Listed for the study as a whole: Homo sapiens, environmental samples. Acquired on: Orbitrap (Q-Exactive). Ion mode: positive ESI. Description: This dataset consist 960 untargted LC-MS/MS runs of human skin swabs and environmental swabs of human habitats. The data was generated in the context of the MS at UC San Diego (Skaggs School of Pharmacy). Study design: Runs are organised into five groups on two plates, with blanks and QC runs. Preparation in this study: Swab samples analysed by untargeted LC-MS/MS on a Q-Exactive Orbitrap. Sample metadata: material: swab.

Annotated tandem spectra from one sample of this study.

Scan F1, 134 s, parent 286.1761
81.0704 , 14.47 [C6H9+]
90.0191 , 13.10 [C2H4NO3+]
95.0859 , 12.50 [C7H11+]
123.1169 , 5.48 [C9H15+]
135.1168 , 4.43 [C10H15+]
137.1324 , 100.00 [C10H17+]
138.1358 , 12.18
143.1177 , 3.00
180.1381 , 28.25 [C11H18NO+]
181.1415 , 3.89
209.1295 , 3.35
225.1597 , 3.26
226.1435 , 28.76 [C12H20NO3+ loss of CH4N2O]
227.1468 , 4.59
269.1494 , 46.85 [C13H21N2O4+ loss of NH3]
270.1527 , 8.58
286.1744 , 3.05 [precursor]
Identity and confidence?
Best ion formula, uncertain: C13H24N3O4+.

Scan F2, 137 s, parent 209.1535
81.0705 , 23.41 [C6H9+]
83.0497 , 25.95 [C5H7O+]
85.0653 , 17.93 [C5H9O+]
93.0703 , 40.53 [C7H9+]
95.0496 , 12.31 [C6H7O+]
95.0860 , 23.08 [C7H11+]
99.0444 , 81.54 [C5H7O2+]
99.0808 , 31.15 [C6H11O+]
105.0702 , 21.01 [C8H9+]
107.0859 , 27.25 [C8H11+]
109.0651 , 26.46 [C7H9O+]
109.1015 , 30.52 [C8H13+]
111.0807 , 26.07 [C7H11O+ loss of C6H10O]
119.0857 , 22.78 [C9H11+ loss of C4H10O2]
121.0650 , 11.55 [C8H9O+ loss of C5H12O]
121.1013 , 20.34 [C9H13+ loss of C4H8O2]
123.0806 , 100.00 [C8H11O+ loss of C5H10O]
123.1168 , 14.09 [C9H15+ loss of C4H6O2]
125.0962 , 38.43 [C8H13O+ loss of C5H8O]
127.0754 , 12.60 [C7H11O2+ loss of C6H10]
131.0855 , 18.52 [C10H11+ loss of C3H10O2]
133.1012 , 61.62
135.0804 , 24.60 [C9H11O+ loss of C4H10O]
139.1116 , 17.86 [C9H15O+ loss of C4H6O]
147.1168 , 10.19 [C11H15+ loss of C2H6O2]
149.0597 , 18.55
149.0960 , 17.99 [C10H13O+ loss of C3H8O]
149.1325 , 14.94 [C11H17+ loss of C2H4O2]
151.1117 , 65.62 [C10H15O+ loss of C3H6O]
153.0909 , 61.91 [C9H13O2+ loss of C4H8]
163.1480 , 14.09 [C12H19+ loss of CH2O2]
167.0702 , 24.91
173.1324 , 26.95 [C13H17+ loss of 2 H2O]
191.1429 , 22.19 [C13H19O+ loss of H2O]
193.0856 , 10.49
209.1534 , 36.96 [precursor]
Which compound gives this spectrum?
Ion formula C13H21O2+; adduct and structure open.

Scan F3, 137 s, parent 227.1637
81.0704 , 16.86 [C6H9+]
85.0654 , 14.17 [C5H9O+]
87.0558 , 31.86
93.0703 , 22.17 [C7H9+]
95.0859 , 22.16 [C7H11+]
97.1016 , 25.63 [C7H13+]
99.0444 , 24.61 [C5H7O2+]
99.0808 , 13.20 [C6H11O+]
107.0858 , 22.88 [C8H11+]
109.0651 , 12.34 [C7H9O+]
109.1015 , 48.34 [C8H13+]
111.0807 , 13.39 [C7H11O+]
119.0857 , 20.37 [C9H11+]
121.1013 , 18.86 [C9H13+]
123.0806 , 100.00 [C8H11O+]
125.0962 , 50.83 [C8H13O+]
127.0755 , 15.15 [C7H11O2+]
127.1118 , 28.27 [C8H15O+]
133.1012 , 34.38
135.0804 , 21.02
137.0961 , 14.10 [C9H13O+ loss of C4H10O2]
141.0909 , 19.49 [C8H13O2+ loss of C5H10O]
143.1179 , 14.77
151.1117 , 47.53 [C10H15O+ loss of C3H8O2]
153.0909 , 17.10 [C9H13O2+ loss of C4H10O]
165.0910 , 20.61 [C10H13O2+ loss of C3H10O]
169.0858 , 46.07 [C9H13O3+ loss of C4H10]
171.1014 , 16.92 [C9H15O3+ loss of C4H8]
173.1324 , 20.43 [C13H17+ loss of 3 H2O]
182.1174 , 62.06
183.1014 , 18.91 [C10H15O3+ loss of C3H8]
189.1120 , 85.94
191.1429 , 26.42 [C13H19O+ loss of 2 H2O]
193.0858 , 12.59
200.1279 , 15.98
209.1534 , 58.30 [C13H21O2+ loss of H2O]
What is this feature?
C13H23O3+; most likely C13H22O3 as [M+H]+. No structure assigned.

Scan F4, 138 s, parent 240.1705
81.0704 , 18.80 [C6H9+]
95.0860 , 18.14 [C7H11+]
123.1170 , 5.09 [C9H15+]
137.1324 , 76.07 [C10H17+]
138.1358 , 10.13
154.1590 , 4.49 [C10H20N+ loss of C2H2N2O2]
180.1382 , 11.34 [C11H18NO+ loss of CH4N2O]
197.1648 , 100.00 [C11H21N2O+ loss of HNCO]
198.1681 , 13.60
224.1279 , 3.14
240.1705 , 27.34 [precursor]
Which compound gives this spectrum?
C12H22N3O2+; most likely C12H21N3O2 as [M+H]+. No structure assigned.
Possible structures (probability): 18% (5-isocyanato-1,3,3-trimethylcyclohexyl)methylurea, CC1(C)CC(N=C=O)CC(C)(CNC(N)=O)C1 as [M+H]+; 5% [3-(isocyanatomethyl)-3,5,5-trimethylcyclohexyl]urea, CC1(C)CC(NC(N)=O)CC(C)(CN=C=O)C1 as [M+H]+; 4% Isophorone diisocyanate, CC1(C)CC(N=C=O)CC(C)(CN=C=O)C1 as [M+NH4]+; 73% none of these

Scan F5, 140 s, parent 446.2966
87.0446 , 9.47 [C4H7O2+]
89.0602 , 100.00 [C4H9O2+]
90.0634 , 5.22
103.0757 , 4.68 [C5H11O2+]
131.0704 , 3.83
133.0860 , 72.27
134.0892 , 6.23
147.1015 , 4.84 [C7H15O3+]
177.1120 , 20.83
221.1379 , 3.17
239.1487 , 3.08
283.1749 , 4.17 [C12H27O7+]
371.2272 , 3.31
429.2691 , 9.84 [C19H41O10+ loss of NH3]
430.2727 , 3.03
Annotation?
C19H44NO10+; most likely C19H40O10 as [M+NH4]+. No structure assigned.
Possible structures for C19H40O10 [M+NH4]+ (probability): 27% CC(O)COCCOCCOCCOCCOCCOCCOCCOCCO; 9% CC(CO)OCCOCCOCCOCCOCCOCCOCCOCCO (in silico); 7% nonaethylene glycol monomethyl ether, COCCOCCOCCOCCOCCOCCOCCOCCOCCO; 4% OCCCOCCOCCOCCOCCOCCOCCOCCOCCO (in silico); 53% none of these

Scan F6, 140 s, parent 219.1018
129.0700 , 11.04 [C10H9+ loss of C3H6O3]
131.0855 , 19.51 [C10H11+ loss of C3H4O3]
137.0961 , 2.82
141.0697 , 12.47 [C11H9+ loss of C2H6O3]
157.0647 , 13.51 [C11H9O+ loss of C2H6O2]
158.0726 , 6.04
159.0804 , 25.05 [C11H11O+ loss of C2H4O2]
160.0838 , 3.32
161.0959 , 3.52
169.0645 , 9.94 [C12H9O+ loss of CH6O2]
170.0719 , 4.62
174.0674 , 34.72 [C11H10O2+•]
175.0744 , 11.72
186.0674 , 9.01 [C12H10O2+•]
187.0743 , 3.52
189.0909 , 88.13 [C12H13O2+ loss of CH2O]
190.0943 , 13.57
191.1069 , 7.05 [C12H15O2+ loss of CO]
201.0908 , 34.59 [C13H13O2+ loss of H2O]
202.0943 , 6.22
219.1014 , 100.00 [precursor]
Which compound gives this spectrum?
Ion formula C13H15O3+; adduct and structure open. Possibly formed in the source.

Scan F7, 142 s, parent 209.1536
81.0704 , 17.76 [C6H9+]
85.0653 , 16.89 [C5H9O+]
93.0703 , 34.40 [C7H9+]
95.0496 , 12.45 [C6H7O+]
95.0860 , 18.04 [C7H11+]
99.0444 , 50.44 [C5H7O2+]
99.0808 , 37.43 [C6H11O+]
105.0338 , 9.22 [C7H5O+]
105.0702 , 22.86 [C8H9+]
107.0858 , 26.42 [C8H11+]
109.0651 , 21.13 [C7H9O+]
109.1014 , 24.88 [C8H13+]
111.0807 , 14.48 [C7H11O+ loss of C6H10O]
119.0857 , 23.51 [C9H11+ loss of C4H10O2]
120.0810 , 12.01
121.0649 , 9.27 [C8H9O+ loss of C5H12O]
121.1013 , 22.96 [C9H13+ loss of C4H8O2]
123.0806 , 100.00 [C8H11O+ loss of C5H10O]
123.1168 , 13.39 [C9H15+ loss of C4H6O2]
124.0839 , 9.44
125.0962 , 31.59 [C8H13O+ loss of C5H8O]
127.0754 , 13.24 [C7H11O2+ loss of C6H10]
131.0855 , 15.71 [C10H11+ loss of C3H10O2]
133.1012 , 55.52
135.0804 , 22.30 [C9H11O+ loss of C4H10O]
147.1167 , 9.03 [C11H15+ loss of C2H6O2]
149.0596 , 13.04
149.0961 , 12.98 [C10H13O+ loss of C3H8O]
149.1324 , 22.55 [C11H17+ loss of C2H4O2]
151.1117 , 74.90 [C10H15O+ loss of C3H6O]
153.0909 , 30.88 [C9H13O2+ loss of C4H8]
167.1429 , 16.28 [C11H19O+ loss of C2H2O]
173.1324 , 23.18 [C13H17+ loss of 2 H2O]
179.0702 , 9.75
191.1428 , 17.76 [C13H19O+ loss of H2O]
209.1533 , 31.88 [precursor]
Identity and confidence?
The ion is best explained as C13H21O2+.

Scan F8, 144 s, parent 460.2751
87.0446 , 15.03 [C4H7O2+]
89.0602 , 63.96 [C4H9O2+]
90.0635 , 3.46
103.0394 , 100.00 [C4H7O3+]
103.0757 , 7.24 [C5H11O2+]
104.0426 , 4.20
117.0548 , 4.37 [C5H9O3+]
131.0704 , 5.94 [C6H11O3+]
133.0860 , 45.90
134.0892 , 3.92
147.0651 , 11.88 [C6H11O4+]
147.1015 , 3.32
163.0965 , 3.15
177.1120 , 13.62
191.0912 , 5.01 [C8H15O5+]
207.1227 , 3.36
235.1175 , 4.55 [C10H19O6+]
443.2487 , 6.06 [C19H39O11+ loss of NH3]
What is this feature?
C19H42NO11+; most likely C19H38O11 as [M+NH4]+. No structure assigned.
Possible structures for C19H38O11 [M+NH4]+ (probability): 11% O=C(O)CCOCCOCCOCCOCCOCCOCCOCCOCCO; 9% COC(=O)COCCOCCOCCOCCOCCOCCOCCOCCO; 80% none of these

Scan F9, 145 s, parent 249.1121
83.0861 , 1.82 [C6H11+]
97.0652 , 3.49 [C6H9O+]
105.0701 , 1.78 [C8H9+]
115.0756 , 10.36 [C6H11O2+]
117.0912 , 19.95 [C6H13O2+]
128.0622 , 2.15
129.0700 , 6.59 [C10H9+]
131.0855 , 11.18 [C10H11+]
133.0646 , 1.79 [C9H9O+]
141.0697 , 2.11 [C11H9+]
143.0854 , 2.89 [C11H11+]
144.0568 , 2.36 [C10H8O+•]
145.0651 , 2.96 [C10H9O+]
157.0646 , 4.58 [C11H9O+ loss of C3H8O3]
159.0804 , 22.13 [C11H11O+ loss of C3H6O3]
160.0838 , 2.85
161.0960 , 6.62 [C11H13O+ loss of C3H4O3]
170.0722 , 2.71 [C12H10O+•]
171.0802 , 4.95 [C12H11O+ loss of C2H6O3]
173.0597 , 3.00 [C11H9O2+ loss of C3H8O2]
175.0749 , 1.66 [C11H11O2+ loss of C3H6O2]
175.1326 , 3.19
187.0752 , 18.15 [C12H11O2+ loss of C2H6O2]
188.0793 , 2.83
189.0909 , 9.50 [C12H13O2+ loss of C2H4O2]
190.0947 , 1.72
199.0750 , 2.77 [C13H11O2+ loss of CH6O2]
203.0704 , 1.89 [C12H11O3+ loss of C2H6O]
204.0781 , 10.09 [C12H12O3+•]
205.0839 , 2.44
216.0779 , 3.68 [C13H12O3+•]
219.1013 , 3.45 [C13H15O3+ loss of CH2O]
221.1165 , 3.13 [C13H17O3+ loss of CO]
231.1013 , 7.04 [C14H15O3+ loss of H2O]
233.1166 , 1.84
249.1118 , 100.00 [precursor]
What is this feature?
Ion formula C14H17O4+; adduct and structure open.

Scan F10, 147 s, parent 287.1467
81.0704 , 3.14 [C6H9+]
85.0401 , 1.31
87.0557 , 0.94
90.0190 , 1.38
93.0704 , 1.14 [C7H9+]
95.0859 , 2.78 [C7H11+]
97.0652 , 0.99 [C6H9O+]
99.0445 , 1.05 [C5H7O2+]
107.0859 , 1.10 [C8H11+]
111.0443 , 1.29 [C6H7O2+]
111.0806 , 1.00 [C7H11O+]
123.0806 , 1.45 [C8H11O+]
123.1169 , 1.55 [C9H15+]
125.0962 , 1.17 [C8H13O+]
135.0441 , 1.16 [C8H7O2+]
135.1168 , 1.13 [C10H15+]
137.1324 , 9.80 [C10H17+]
138.1358 , 2.78
141.0910 , 2.67 [C8H13O2+]
149.0959 , 1.25 [C10H13O+]
153.0910 , 0.96
167.1064 , 1.21 [C10H15O2+]
180.1381 , 5.97
181.1415 , 1.17
182.1541 , 1.52
196.1331 , 1.11
215.1253 , 24.48 [C9H20NaO4+ loss of C3H4O2]
216.1286 , 3.15
225.1628 , 1.21
226.1433 , 1.90
252.1589 , 2.55
253.1423 , 0.91
269.1496 , 7.64
270.1452 , 1.21
270.1706 , 2.41
287.1462 , 100.00 [precursor]
Best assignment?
C12H24NaO6+; most likely C12H24O6 as [M+Na]+. No structure assigned.

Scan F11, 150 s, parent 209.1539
81.0704 , 24.06 [C6H9+]
85.0653 , 12.11 [C5H9O+]
91.0547 , 19.04 [C7H7+]
93.0704 , 33.91 [C7H9+]
95.0496 , 14.87 [C6H7O+]
95.0860 , 34.35 [C7H11+]
99.0445 , 42.09 [C5H7O2+]
99.0808 , 21.11 [C6H11O+]
105.0702 , 20.78 [C8H9+]
107.0858 , 47.51 [C8H11+]
109.0651 , 26.83 [C7H9O+]
109.1014 , 29.81 [C8H13+]
111.0807 , 12.90 [C7H11O+ loss of C6H10O]
119.0857 , 22.25 [C9H11+ loss of C4H10O2]
121.0649 , 21.24 [C8H9O+ loss of C5H12O]
121.1013 , 30.22 [C9H13+ loss of C4H8O2]
123.0806 , 78.17 [C8H11O+ loss of C5H10O]
125.0598 , 30.30 [C7H9O2+ loss of C6H12]
131.0856 , 14.84 [C10H11+ loss of C3H10O2]
133.1012 , 100.00
135.0804 , 41.26 [C9H11O+ loss of C4H10O]
137.0961 , 59.77 [C9H13O+ loss of C4H8O]
147.1169 , 14.77 [C11H15+ loss of C2H6O2]
149.0597 , 21.53
149.0961 , 15.77 [C10H13O+ loss of C3H8O]
149.1324 , 28.76 [C11H17+ loss of C2H4O2]
151.0755 , 14.44 [C9H11O2+ loss of C4H10]
151.1117 , 79.05 [C10H15O+ loss of C3H6O]
153.0909 , 20.50 [C9H13O2+ loss of C4H8]
163.0752 , 20.45
165.1273 , 16.89 [C11H17O+ loss of C2H4O]
167.0701 , 15.45
173.1324 , 21.41 [C13H17+ loss of 2 H2O]
191.1429 , 22.56 [C13H19O+ loss of H2O]
193.1222 , 22.39 [C12H17O2+ loss of CH4]
209.1534 , 37.28 [precursor]
Identity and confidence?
Ion formula C13H21O2+; adduct and structure open.

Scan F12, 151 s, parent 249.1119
117.0912 , 10.69 [C6H13O2+]
128.0621 , 2.19
129.0699 , 7.14 [C10H9+]
131.0855 , 10.61 [C10H11+]
132.0888 , 1.36
133.0647 , 1.51 [C9H9O+]
133.1012 , 1.50
141.0697 , 2.21 [C11H9+]
143.0854 , 2.55 [C11H11+]
144.0569 , 2.19
145.0648 , 2.91 [C10H9O+]
157.0647 , 5.44 [C11H9O+ loss of C3H8O3]
159.0803 , 22.81 [C11H11O+ loss of C3H6O3]
160.0837 , 2.89
161.0959 , 6.90 [C11H13O+ loss of C3H4O3]
169.0759 , 1.42
170.0721 , 2.95 [C12H10O+•]
171.0802 , 5.02 [C12H11O+ loss of C2H6O3]
173.0595 , 2.47 [C11H9O2+ loss of C3H8O2]
174.0669 , 1.33
175.0752 , 1.82 [C11H11O2+ loss of C3H6O2]
175.1329 , 1.55
187.0752 , 19.48 [C12H11O2+ loss of C2H6O2]
188.0790 , 3.35
189.0909 , 10.17 [C12H13O2+ loss of C2H4O2]
190.0947 , 1.63
199.0749 , 3.11 [C13H11O2+ loss of CH6O2]
203.0701 , 2.14 [C12H11O3+ loss of C2H6O]
204.0779 , 10.01 [C12H12O3+•]
205.0837 , 2.57
216.0779 , 3.27 [C13H12O3+•]
217.0844 , 1.58
219.1011 , 2.33 [C13H15O3+ loss of CH2O]
221.1167 , 3.73 [C13H17O3+ loss of CO]
231.1013 , 7.37 [C14H15O3+ loss of H2O]
249.1118 , 100.00 [precursor]
What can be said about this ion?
Ion formula C14H17O4+; adduct and structure open.

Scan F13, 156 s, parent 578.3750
87.0446 , 15.95 [C4H7O2+]
89.0602 , 100.00 [C4H9O2+]
90.0635 , 5.68
103.0756 , 3.61
131.0703 , 5.51 [C6H11O3+]
133.0860 , 72.66
134.0893 , 5.91
147.1016 , 3.49
167.0703 , 3.90
175.0966 , 3.42
177.1121 , 21.61
221.1384 , 3.04
561.3494 , 3.39
What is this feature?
C25H56NO13+; most likely C25H52O13 as [M+NH4]+. No structure assigned.
Possible structures for C25H52O13 [M+NH4]+ (probability): 30% COCCOCCOCCOCCOCCOCCOCCOCCOCCOCCOCCOCCO; 13% CC(O)COCCOCCOCCOCCOCCOCCOCCOCCOCCOCCOCCO; 4% OCCCOCCOCCOCCOCCOCCOCCOCCOCCOCCOCCOCCO (in silico); 53% none of these

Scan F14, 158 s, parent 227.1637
81.0704 , 13.56 [C6H9+]
85.0653 , 12.51 [C5H9O+]
93.0703 , 13.66 [C7H9+]
95.0860 , 15.76 [C7H11+]
97.0652 , 7.51 [C6H9O+]
99.0444 , 23.80 [C5H7O2+]
99.0808 , 18.23 [C6H11O+]
105.0702 , 7.31 [C8H9+]
107.0858 , 16.55 [C8H11+]
109.0650 , 7.51 [C7H9O+]
109.1015 , 100.00 [C8H13+]
110.1048 , 7.79
119.0857 , 10.82 [C9H11+]
121.1013 , 16.49 [C9H13+]
123.0806 , 46.63 [C8H11O+]
123.1169 , 8.01 [C9H15+]
125.0962 , 92.87 [C8H13O+]
126.0996 , 9.58
127.0755 , 9.69 [C7H11O2+]
127.1118 , 32.28 [C8H15O+]
133.1012 , 23.55
135.0804 , 9.47
137.0961 , 9.30 [C9H13O+ loss of C4H10O2]
137.1324 , 17.36 [C10H17+ loss of C3H6O3]
149.1324 , 14.55 [C11H17+ loss of C2H6O3]
151.1116 , 58.15 [C10H15O+ loss of C3H8O2]
153.0909 , 8.20 [C9H13O2+ loss of C4H10O]
167.1429 , 8.14 [C11H19O+ loss of C2H4O2]
168.1378 , 13.81
169.1222 , 10.46 [C10H17O2+ loss of C3H6O]
173.1321 , 17.35 [C13H17+ loss of 3 H2O]
191.1429 , 22.61 [C13H19O+ loss of 2 H2O]
199.1804 , 11.00
209.1533 , 57.52 [C13H21O2+ loss of H2O]
210.1535 , 8.69
227.1636 , 9.58 [precursor]
What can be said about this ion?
C13H23O3+; most likely C13H22O3 as [M+H]+. No structure assigned.
Possible structures for C13H22O3 [M+H]+ (probability): 19% 6,6-dimethyl-2,5,10-undecanetrione, CC(=O)CCCC(C)(C)C(=O)CCC(C)=O; 81% none of these

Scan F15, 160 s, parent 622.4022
87.0446 , 17.63 [C4H7O2+]
89.0602 , 100.00 [C4H9O2+]
90.0635 , 5.59
103.0757 , 3.39
131.0703 , 5.80 [C6H11O3+]
133.0860 , 71.83
134.0892 , 5.65
175.0964 , 3.87
177.1120 , 20.74
221.1380 , 3.46
Annotation?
C27H60NO14+; most likely C27H56O14 as [M+NH4]+. No structure assigned.
Possible structures for C27H56O14 [M+NH4]+ (probability): 30% COCCOCCOCCOCCOCCOCCOCCOCCOCCOCCOCCOCCOCCO; 4% CC(O)COCCOCCOCCOCCOCCOCCOCCOCCOCCOCCOCCOCCO (in silico); 66% none of these

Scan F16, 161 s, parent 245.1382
79.0548 , 7.11 [C6H7+]
81.0704 , 6.35 [C6H9+]
83.0860 , 21.04 [C6H11+]
93.0703 , 4.69 [C7H9+]
97.1015 , 78.17 [C7H13+]
98.1048 , 7.05
107.0858 , 20.95 [C8H11+]
109.1014 , 4.19 [C8H13+]
125.0961 , 100.00 [C8H13O+]
126.0995 , 10.31
135.0804 , 8.11 [C9H11O+]
143.1066 , 5.57 [C8H15O2+]
153.0908 , 7.64 [C9H13O2+ loss of C3H8O3]
171.1013 , 23.35 [C9H15O3+ loss of C3H6O2]
189.1119 , 82.57 [C9H17O4+ loss of C3H4O]
190.1152 , 10.00
198.1851 , 5.69
227.1274 , 35.74 [C12H19O4+ loss of H2O]
228.1309 , 6.17
245.1380 , 79.74 [precursor]
What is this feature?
Ion formula C12H21O5+; adduct and structure open.

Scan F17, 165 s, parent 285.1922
81.0704 , 17.05 [C6H9+]
89.0350 , 12.88 [C2H5N2O2+]
95.0859 , 15.23 [C7H11+]
97.0652 , 5.27 [C6H9O+]
123.1169 , 6.90 [C9H15+]
125.0598 , 6.76 [C7H9O2+]
125.0962 , 3.26
135.1168 , 3.81
137.1324 , 100.00 [C10H17+]
138.1358 , 11.76
152.1432 , 3.70
180.1381 , 42.46 [C11H18NO+]
181.1414 , 6.12
197.1647 , 68.02 [C11H21N2O+ loss of C2H4N2O2]
198.1681 , 10.31
209.1171 , 3.35
225.1597 , 24.13 [C12H21N2O2+ loss of CH4N2O]
226.1434 , 3.11
226.1631 , 3.43
240.1704 , 83.45 [C12H22N3O2+ loss of CH3NO]
241.1735 , 13.88
251.1270 , 5.75
268.1653 , 85.84 [C13H22N3O3+ loss of NH3]
269.1414 , 6.09
269.1690 , 13.92
285.1932 , 7.97 [precursor]
Best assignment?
C13H25N4O3+ fits the precursor and fragments; [M+H]+ of C13H24N4O3. Structure not assigned.

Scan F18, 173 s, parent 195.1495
96.0811 , 9.83 [C6H10N+ loss of C5H9NO]
135.1167 , 6.53 [C10H15+ loss of CH4N2O]
152.1432 , 100.00 [C10H18N+ loss of HNCO]
153.1466 , 12.88
195.1490 , 39.70 [precursor]
What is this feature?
Ion formula C11H19N2O+; adduct and structure open. Another ion of the same compound would help confirm this.
